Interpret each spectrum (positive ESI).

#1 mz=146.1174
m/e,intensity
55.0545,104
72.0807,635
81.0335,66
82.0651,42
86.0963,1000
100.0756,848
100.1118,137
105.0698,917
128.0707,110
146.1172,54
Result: The ion is C7H16NO2+. Elutes at 2.9 min.
Peak formulas, by exact mass: 146.1172 C7H16NO2+ (precursor); 100.1118 C6H14N+; 100.0756 C5H10NO+; 86.0963 C5H12N+; 82.0651 C5H8N+; 72.0807 C4H10N+; 55.0545 C4H7+

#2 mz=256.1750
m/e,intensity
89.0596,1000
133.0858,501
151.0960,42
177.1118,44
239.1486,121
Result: Best structure, with high confidence: pentaethylene glycol, OCCOCCOCCOCCOCCO (C10H22O6, [M+NH4]+). Likely class: Organooxygen compounds. Elutes at 3.1 min.
Peak formulas, by exact mass: 239.1486 C10H23O6+; 177.1118 C8H17O4+; 151.0960 C6H15O4+; 133.0858 C6H13O3+; 89.0596 C4H9O2+
Possible structures for C10H22O6 [M+NH4]+ (probability): pentaethylene glycol, OCCOCCOCCOCCOCCO: 91%; not listed: 9%

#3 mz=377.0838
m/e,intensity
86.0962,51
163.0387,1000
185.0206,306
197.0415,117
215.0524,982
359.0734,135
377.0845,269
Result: Neutral formula C16H18O9 ([M+Na]+); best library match Chlorogenic Acid, SMILES O=C(C=Cc1ccc(O)c(O)c1)OC1CC(O)(C(=O)O)CC(O)C1O. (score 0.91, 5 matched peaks). Elutes at 3.1 min.
Peak formulas, by exact mass: 377.0845 C16H18NaO9+ (precursor); 359.0734 C16H16NaO8+; 215.0524 C7H12NaO6+; 197.0415 C7H10NaO5+; 185.0206 C9H6NaO3+; 163.0387 C9H7O3+ caffeoyl acylium

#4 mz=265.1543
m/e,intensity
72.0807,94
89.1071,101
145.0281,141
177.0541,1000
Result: Level 2: Feruloylputrescine | C14H20N2O3 | [M+H]+ | C(=Cc1ccc(O)c(OC)c1)C(=O)NCCCCN. Elutes at 3.1 min.
Peak formulas, by exact mass: 177.0541 C10H9O3+ feruloyl acylium; 145.0281 C9H5O2+; 89.1071 C4H13N2+; 72.0807 C4H10N+

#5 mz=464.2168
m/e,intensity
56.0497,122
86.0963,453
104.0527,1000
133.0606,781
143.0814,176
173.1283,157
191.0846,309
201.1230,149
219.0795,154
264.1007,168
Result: C18H34N5O7S+; most likely C18H33N5O7S as [M+H]+. No structure assigned. Elutes at 3.1 min.
Peak formulas, by exact mass: 264.1007 C9H18N3O4S+; 201.1230 C9H17N2O3+; 173.1283 C8H17N2O2+; 143.0814 C6H11N2O2+; 133.0606 C4H9N2O3+; 104.0527 C4H10NS+; 86.0963 C5H12N+; 56.0497 C3H6N+
Possible structures for C18H33N5O7S [M+H]+ (probability): CCC(C)C(N)C(=O)NC(CO)C(=O)NC(CCSC)C(=O)NC(CC(N)=O)C(=O)O (in silico): 13%; not listed: 87%

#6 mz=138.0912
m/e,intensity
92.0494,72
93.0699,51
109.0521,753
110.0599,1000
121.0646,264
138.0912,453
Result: Formula C8H11NO ([M+H]+), rings plus double bonds: 4. No structure assigned. Elutes at 3.1 min.
Peak formulas, by exact mass: 138.0912 C8H12NO+ (precursor); 121.0646 C8H9O+; 110.0599 C6H8NO+; 109.0521 C6H7NO+•; 93.0699 C7H9+; 92.0494 C6H6N+

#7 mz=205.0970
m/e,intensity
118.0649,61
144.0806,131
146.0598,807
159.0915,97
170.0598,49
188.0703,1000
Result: Tryptophan, C11H12N2O2, [M+H]+, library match (level 2). SMILES NC(Cc1c[nH]c2ccccc12)C(=O)O Could also be O=C(O)CNCc1c[nH]c2ccccc12. Elutes at 3.2 min.
Peak formulas, by exact mass: 188.0703 C11H10NO2+; 170.0598 C11H8NO+; 159.0915 C10H11N2+; 146.0598 C9H8NO+; 144.0806 C10H10N+; 118.0649 C8H8N+

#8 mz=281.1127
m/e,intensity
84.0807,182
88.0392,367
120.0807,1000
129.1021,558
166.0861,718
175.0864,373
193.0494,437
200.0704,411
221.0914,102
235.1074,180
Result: C13H16N2O5, [M+H]+: Asp-Phe or an isomer (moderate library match). NC(CC(=O)O)C(O)=NC(Cc1ccccc1)C(=O)O. Elutes at 3.3 min.
Peak formulas, by exact mass: 235.1074 C12H15N2O3+; 221.0914 C11H13N2O3+; 200.0704 C12H10NO2+; 175.0864 C10H11N2O+; 166.0861 C9H12NO2+; 120.0807 C8H10N+; 88.0392 C3H6NO2+

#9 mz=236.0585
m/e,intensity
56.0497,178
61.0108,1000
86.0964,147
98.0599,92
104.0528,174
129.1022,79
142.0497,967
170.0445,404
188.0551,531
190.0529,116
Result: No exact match. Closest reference: N-formyl-l-methionine, CSCCC(NC=O)C(=O)O ([M+H]+ 178.0532), shifted by +58.0055 (+C2H2O2). (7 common, 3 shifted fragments) That gives C8H13NO5S ([M+H]+). The link is tentative. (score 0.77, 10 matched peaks). Elutes at 3.3 min.
Peak formulas, by exact mass: 188.0551 C7H10NO5+; 142.0497 C6H8NO3+; 104.0528 C4H10NS+; 61.0108 C2H5S+; 56.0497 C3H6N+

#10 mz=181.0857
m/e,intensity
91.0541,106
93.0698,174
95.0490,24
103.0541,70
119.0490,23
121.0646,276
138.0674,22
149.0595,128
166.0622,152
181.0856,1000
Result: The ion is C10H13O3+. Elutes at 3.3 min.
Peak formulas, by exact mass: 181.0856 C10H13O3+ (precursor); 166.0622 C9H10O3+•; 149.0595 C9H9O2+; 121.0646 C8H9O+; 119.0490 C8H7O+; 103.0541 C8H7+; 95.0490 C6H7O+; 93.0698 C7H9+; 91.0541 C7H7+
Possible structures for C10H14O4 [M+H-H2O]+ (probability): 1-(4-hydroxy-3,5-dimethoxyphenyl)ethanol, COc1cc(C(C)O)cc(OC)c1O: 18%; 4-(2-hydroxyethyl)-2,6-dimethoxyphenol, COc1cc(CCO)cc(OC)c1O: 4%; not listed: 78%

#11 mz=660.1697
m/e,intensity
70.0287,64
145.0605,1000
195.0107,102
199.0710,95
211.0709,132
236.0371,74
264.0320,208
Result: The ion is C26H34N3O15S+. Elutes at 3.4 min.
Peak formulas, by exact mass: 264.0320 C12H10NO4S+; 236.0371 C11H10NO3S+; 211.0709 C9H11N2O4+; 199.0710 C8H11N2O4+; 195.0107 C9H7O3S+; 145.0605 C5H9N2O3+; 70.0287 C3H4NO+

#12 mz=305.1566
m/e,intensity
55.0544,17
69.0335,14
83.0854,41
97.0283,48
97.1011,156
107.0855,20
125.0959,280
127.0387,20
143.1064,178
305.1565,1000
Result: C12H26NaO7+; most likely C12H26O7 as [M+Na]+. No structure assigned. This ion alone may not settle the call. Elutes at 3.4 min.
Peak formulas, by exact mass: 305.1565 C12H26NaO7+ (precursor); 143.1064 C8H15O2+; 127.0387 C6H7O3+; 125.0959 C8H13O+; 107.0855 C8H11+; 97.1011 C7H13+; 97.0283 C5H5O2+; 83.0854 C6H11+; 69.0335 C4H5O+; 55.0544 C4H7+

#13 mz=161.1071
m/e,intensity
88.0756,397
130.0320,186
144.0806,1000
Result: C10H13N2+; most likely C10H12N2 as [M+H]+. No structure assigned. Elutes at 3.5 min.
Peak formulas, by exact mass: 144.0806 C10H10N+
Possible structures for C10H12N2 [M+H]+ (probability): Anatabine, C1=CCC(c2cccnc2)NC1: 49%; Tryptamine, NCCc1c[nH]c2ccccc12: 4%; not listed: 47%

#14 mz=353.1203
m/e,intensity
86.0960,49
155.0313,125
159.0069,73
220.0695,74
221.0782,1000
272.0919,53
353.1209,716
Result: C15H22NaO8+; most likely C15H22O8 as [M+Na]+. No structure assigned. Elutes at 3.6 min.
Peak formulas, by exact mass: 353.1209 C15H22NaO8+ (precursor); 221.0782 C10H14NaO4+; 155.0313 C5H8NaO4+

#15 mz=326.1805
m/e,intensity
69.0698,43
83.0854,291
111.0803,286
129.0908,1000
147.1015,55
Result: The ion is C13H28NO8+. Elutes at 3.6 min.
Peak formulas, by exact mass: 147.1015 C7H15O3+; 129.0908 C7H13O2+; 111.0803 C7H11O+; 83.0854 C6H11+; 69.0698 C5H9+

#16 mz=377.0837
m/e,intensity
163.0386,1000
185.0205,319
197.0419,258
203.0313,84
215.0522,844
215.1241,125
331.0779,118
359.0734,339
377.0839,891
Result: [M+Na]+, C16H18O9, C(=O)(C=Cc1ccc(O)c(O)c1)OC1CC(O)(C(=O)O)CC(O)C1O, Chlorogenic Acid [level 2]. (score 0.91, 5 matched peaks). Elutes at 3.6 min.
Peak formulas, by exact mass: 377.0839 C16H18NaO9+ (precursor); 359.0734 C16H16NaO8+; 215.0522 C7H12NaO6+; 197.0419 C7H10NaO5+; 185.0205 C9H6NaO3+; 163.0386 C9H7O3+ caffeoyl acylium

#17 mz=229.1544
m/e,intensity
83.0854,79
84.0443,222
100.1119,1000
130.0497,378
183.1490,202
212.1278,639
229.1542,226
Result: C11H21N2O3+; most likely C11H20N2O3 as [M+H]+. No structure assigned. Elutes at 3.6 min.
Peak formulas, by exact mass: 229.1542 C11H21N2O3+ (precursor); 212.1278 C11H18NO3+; 183.1490 C10H19N2O+; 130.0497 C5H8NO3+; 100.1119 C6H14N+; 84.0443 C4H6NO+; 83.0854 C6H11+
Possible structures for C11H20N2O3 [M+H]+ (probability): 2-amino-5-(cyclohexylamino)-5-oxopentanoic acid, NC(CCC(=O)NC1CCCCC1)C(=O)O: 49%; not listed: 51%

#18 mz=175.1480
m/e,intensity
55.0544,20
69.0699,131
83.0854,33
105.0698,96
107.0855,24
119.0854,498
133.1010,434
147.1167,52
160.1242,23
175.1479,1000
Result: The ion is C13H19+. Elutes at 3.7 min.
Peak formulas, by exact mass: 175.1479 C13H19+ (precursor); 147.1167 C11H15+; 133.1010 C10H13+; 119.0854 C9H11+; 107.0855 C8H11+; 105.0698 C8H9+; 83.0854 C6H11+; 69.0699 C5H9+; 55.0544 C4H7+
Possible structures for C13H20O [M+H-H2O]+ (probability): 2,5,5-trimethyl-1,3,6,7-tetrahydronaphthalen-2-ol, CC1(O)CC=C2C(=CCCC2(C)C)C1: 12%; CC1=CC2=CC(O)CC(C)(C)C2CC1 (in silico): 3%; not listed: 85%

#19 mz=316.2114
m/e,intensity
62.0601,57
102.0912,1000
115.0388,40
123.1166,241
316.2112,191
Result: C16H30NO5+; most likely C16H29NO5 as [M+H]+. No structure assigned. Likely class: Fatty Acyls. Elutes at 3.7 min.
Peak formulas, by exact mass: 316.2112 C16H30NO5+ (precursor); 123.1166 C9H15+; 115.0388 C5H7O3+; 102.0912 C5H12NO+; 62.0601 C2H8NO+
Possible structures for C16H29NO5 [M+H]+ (probability): COC(=O)CCC(=O)OCCN1C(C)(C)CC(O)CC1(C)C: 11%; CC1(C)CC(OC(=O)CCCC(=O)O)CC(C)(C)N1CCO (in silico): 3%; COC(=O)CCC(=O)OC1CC(C)(C)N(CCO)C(C)(C)C1 (in silico): 3%; not listed: 83%

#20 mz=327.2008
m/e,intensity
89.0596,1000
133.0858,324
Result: Best structure, with high confidence: heptaethylene glycol, OCCOCCOCCOCCOCCOCCOCCO (C14H30O8, [M+H]+). Elutes at 3.8 min.
Peak formulas, by exact mass: 133.0858 C6H13O3+; 89.0596 C4H9O2+
Possible structures for C14H30O8 [M+H]+ (probability): heptaethylene glycol, OCCOCCOCCOCCOCCOCCOCCO: 97%; not listed: 3%

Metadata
Organism: Nicotiana benthamiana
Acquired on: Q Exactive
Study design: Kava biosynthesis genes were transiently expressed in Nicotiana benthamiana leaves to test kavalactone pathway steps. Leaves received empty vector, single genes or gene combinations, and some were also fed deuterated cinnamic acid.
Sample: genotype: transient expression of PmSPS1 and CYP719A26
Dataset: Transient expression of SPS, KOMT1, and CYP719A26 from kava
